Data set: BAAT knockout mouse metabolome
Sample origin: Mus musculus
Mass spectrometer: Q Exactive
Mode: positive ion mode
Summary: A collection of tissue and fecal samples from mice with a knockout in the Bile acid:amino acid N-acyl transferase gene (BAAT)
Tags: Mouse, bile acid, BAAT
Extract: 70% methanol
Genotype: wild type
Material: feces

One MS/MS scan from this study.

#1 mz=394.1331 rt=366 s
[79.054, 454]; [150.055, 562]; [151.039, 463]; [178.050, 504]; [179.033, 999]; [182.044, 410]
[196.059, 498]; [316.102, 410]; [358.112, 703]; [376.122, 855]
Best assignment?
Ion C15H24NO11+, likely [M+H]+ of C15H23NO11; structure open.
Peak formulas, by exact mass: 79.054 C6H7+; 150.055 C8H8NO2+; 151.039 C8H7O3+; 178.050 C9H8NO3+; 179.033 C9H7O4+; 182.044 C8H8NO4+; 196.059 C9H10NO4+; 316.102 C13H18NO8+; 358.112 C15H20NO9+; 376.122 C15H22NO10+
Possible structures for C15H23NO11 [M+H]+ (probability): CC(=O)NC1C(O)CC(O)(C(=O)O)OC1C(OC(C)=O)C(O)COC(C)=O (0.20); CC(=O)NC(C(O)CC(=O)C(=O)O)C(O)C(OC(C)=O)C(O)COC(C)=O (0.07); CC(=O)NC1C(O)CC(O)(C(=O)O)OC1C(O)C(COC(C)=O)OC(C)=O (0.07); CC(=O)OCC(O)C(O)C1OC(O)(C(=O)O)C(C(C)=O)C(OC(C)=O)C1N (0.05); none of these (0.61)
